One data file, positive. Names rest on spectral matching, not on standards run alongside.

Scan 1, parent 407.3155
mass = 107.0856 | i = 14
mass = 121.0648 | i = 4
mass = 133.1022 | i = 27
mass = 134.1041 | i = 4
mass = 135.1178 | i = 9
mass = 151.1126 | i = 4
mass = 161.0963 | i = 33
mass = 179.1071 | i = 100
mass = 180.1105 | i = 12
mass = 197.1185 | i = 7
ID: C25H43O4+; most likely C25H42O4 as [M+H]+. No structure assigned. Estimated probability 0.92. Eluted at 8.3 min.
Ranked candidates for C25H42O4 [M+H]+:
CCCCCCCCCCCCCC(=O)OC1CC(C)(C)C2=CC(=O)OC2(C)C1 (in silico) 21%
not listed 79%
Peak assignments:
197.1185 C11H17O3+
179.1071 C11H15O2+
161.0963 C11H13O+
151.1126 C10H15O+
135.1178 C10H15+
133.1022 C10H13+
121.0648 C8H9O+
107.0856 C8H11+

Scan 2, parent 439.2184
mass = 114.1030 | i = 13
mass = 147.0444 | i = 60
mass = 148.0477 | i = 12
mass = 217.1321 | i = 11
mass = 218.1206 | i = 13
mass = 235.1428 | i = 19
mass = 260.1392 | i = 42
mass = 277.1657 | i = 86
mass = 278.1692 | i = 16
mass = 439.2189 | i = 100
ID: C20H31N4O7+; most likely C20H30N4O7 as [M+H]+. No structure assigned. Likely class: Cinnamic acids and derivatives. Estimated probability 0.98. Eluted at 1.9 min.
Ranked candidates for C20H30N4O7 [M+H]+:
N=C(NCCCCNC(=O)C=Cc1ccc(O)cc1)NC1OC(CO)C(O)C(O)C1O (in silico) 15%
not listed 85%
Peak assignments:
439.2189 C20H31N4O7+ precursor
260.1392 C14H18N3O2+ (loss of C6H13NO5)
147.0444 C9H7O2+
114.1030 C5H12N3+

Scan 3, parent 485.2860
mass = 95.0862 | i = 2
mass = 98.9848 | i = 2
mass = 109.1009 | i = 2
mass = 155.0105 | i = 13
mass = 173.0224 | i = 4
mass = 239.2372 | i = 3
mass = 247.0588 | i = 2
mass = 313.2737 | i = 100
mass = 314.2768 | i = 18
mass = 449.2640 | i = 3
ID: Lipid LPG 16:0 (C22H45O9P, [M+H]+), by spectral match. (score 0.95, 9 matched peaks). Eluted at 6.0 min.
Peak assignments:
313.2737 C19H37O3+ (loss of C3H9O6P)
247.0588 C6H16O8P+
239.2372 C16H31O+
173.0224 C3H10O6P+
155.0105 C3H8O5P+
109.1009 C8H13+

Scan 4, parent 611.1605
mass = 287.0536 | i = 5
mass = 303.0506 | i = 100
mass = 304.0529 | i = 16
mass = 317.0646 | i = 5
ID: Composition C27H31O16+; not identified further. Estimated probability 0.99. Eluted at 2.8 min.
Ranked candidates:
Delphinidin 3-rutinoside, CC1OC(OCC2OC(Oc3cc4c(O)cc(O)cc4[o+]c3-c3cc(O)c(O)c(O)c3)C(O)C(O)C2O)C(O)C(O)C1O as [M]+ 12%
CC1OC(OC2C(Oc3cc4c(O)cc(O)cc4[o+]c3-c3cc(O)c(O)c(O)c3)OC(CO)C(O)C2O)C(O)C(O)C1O as [M]+ 5%
RUTIN, CC1OC(OCC2OC(Oc3c(-c4ccc(O)c(O)c4)oc4cc(O)cc(O)c4c3=O)C(O)C(O)C2O)C(O)C(O)C1O as [M+H]+ 3%
not listed 80%
Peak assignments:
317.0646 C16H13O7+
303.0506 C15H11O7+

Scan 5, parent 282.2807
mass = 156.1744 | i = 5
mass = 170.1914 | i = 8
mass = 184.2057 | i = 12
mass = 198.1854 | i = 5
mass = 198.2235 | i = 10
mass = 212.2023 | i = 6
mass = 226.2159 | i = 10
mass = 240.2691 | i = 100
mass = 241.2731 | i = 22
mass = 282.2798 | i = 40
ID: Composition C18H36NO+; not identified further. Estimated probability 1.00. Eluted at 7.3 min.
Ranked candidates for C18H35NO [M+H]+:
CCCCCCC=CCCCCCCCCNC(C)=O (in silico) 16%
not listed 84%
Peak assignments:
282.2798 C18H36NO+ precursor
240.2691 C16H34N+ (loss of C2H2O)
226.2159 C14H28NO+ (loss of C4H8)
212.2023 C13H26NO+ (loss of C5H10)
198.2235 C13H28N+ (loss of C5H8O)
198.1854 C12H24NO+ (loss of C6H12)
184.2057 C12H26N+ (loss of C6H10O)
170.1914 C11H24N+ (loss of C7H12O)
156.1744 C10H22N+ (loss of C8H14O)

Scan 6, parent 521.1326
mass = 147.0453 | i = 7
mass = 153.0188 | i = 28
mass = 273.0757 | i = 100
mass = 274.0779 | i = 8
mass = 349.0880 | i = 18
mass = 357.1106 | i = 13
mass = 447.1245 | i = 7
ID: C24H25O13+; most likely C24H24O13 as [M+H]+. No structure assigned. Estimated probability 0.92. Eluted at 3.3 min.
Ranked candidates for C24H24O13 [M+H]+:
O=C(O)CC(=O)OCC1OC(Oc2cc(O)c3c(c2)OC(c2ccc(O)cc2)CC3=O)C(O)C(O)C1O 48%
O=C(O)CC(=O)OCC1OC(Oc2ccc(C3CC(=O)c4c(O)cc(O)cc4O3)cc2)C(O)C(O)C1O (in silico) 4%
not listed 48%
Peak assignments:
273.0757 C15H13O5+
153.0188 C7H5O4+
147.0453 C9H7O2+

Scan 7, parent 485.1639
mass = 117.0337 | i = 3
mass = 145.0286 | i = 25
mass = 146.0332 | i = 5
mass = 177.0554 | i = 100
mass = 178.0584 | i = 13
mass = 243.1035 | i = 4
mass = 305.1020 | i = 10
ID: Composition C22H29O12+; not identified further. Estimated probability 0.99. Eluted at 4.0 min.
Peak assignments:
305.1020 C16H17O6+ (loss of C6H12O6)
243.1035 C15H15O3+
177.0554 C10H9O3+
145.0286 C9H5O2+

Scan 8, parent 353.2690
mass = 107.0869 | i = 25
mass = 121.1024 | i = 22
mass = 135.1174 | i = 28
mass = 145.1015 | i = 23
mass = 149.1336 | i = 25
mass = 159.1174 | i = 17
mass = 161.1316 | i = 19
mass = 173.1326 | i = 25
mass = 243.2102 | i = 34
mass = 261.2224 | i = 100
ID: Composition C21H37O4+; not identified further. Estimated probability 1.00. Eluted at 5.6 min.
Peak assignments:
261.2224 C18H29O+ (loss of C3H8O3)
243.2102 C18H27+ (loss of C3H10O4)
173.1326 C13H17+ (loss of C8H20O4)
159.1174 C12H15+ (loss of C9H22O4)
149.1336 C11H17+
145.1015 C11H13+
135.1174 C10H15+
121.1024 C9H13+
107.0869 C8H11+

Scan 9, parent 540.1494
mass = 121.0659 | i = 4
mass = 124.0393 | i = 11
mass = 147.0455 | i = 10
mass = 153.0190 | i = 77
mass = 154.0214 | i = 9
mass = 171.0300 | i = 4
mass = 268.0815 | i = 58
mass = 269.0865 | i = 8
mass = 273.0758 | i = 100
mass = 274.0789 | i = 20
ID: Composition C27H26NO11+; not identified further. Estimated probability 0.97. Eluted at 3.6 min.
Peak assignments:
273.0758 C15H13O5+
268.0815 C12H14NO6+
171.0300 C7H7O5+
153.0190 C7H5O4+
147.0455 C9H7O2+
124.0393 C6H6NO2+
121.0659 C8H9O+

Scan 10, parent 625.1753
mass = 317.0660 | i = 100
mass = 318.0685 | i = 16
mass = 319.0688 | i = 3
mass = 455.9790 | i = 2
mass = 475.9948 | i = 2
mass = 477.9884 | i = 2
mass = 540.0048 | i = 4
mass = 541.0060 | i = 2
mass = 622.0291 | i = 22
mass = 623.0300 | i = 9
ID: Composition C28H33O16+; not identified further. Likely class: Flavonoids. Estimated probability 1.00. Eluted at 3.0 min.
Peak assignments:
317.0660 C16H13O7+

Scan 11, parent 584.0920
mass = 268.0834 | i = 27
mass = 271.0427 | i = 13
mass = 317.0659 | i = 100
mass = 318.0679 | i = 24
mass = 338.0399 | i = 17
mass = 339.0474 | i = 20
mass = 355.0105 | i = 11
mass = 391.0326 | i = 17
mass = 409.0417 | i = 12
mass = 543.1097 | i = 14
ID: Unknown. Eluted at 3.2 min.

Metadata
Organism or sample type: Capsicum annuum
Mass spectrometer: maXis
Method: maXis QTOF, C18, positive mode
Material: dry fruit
Dataset: 3D Nightshade MaXis
Tags: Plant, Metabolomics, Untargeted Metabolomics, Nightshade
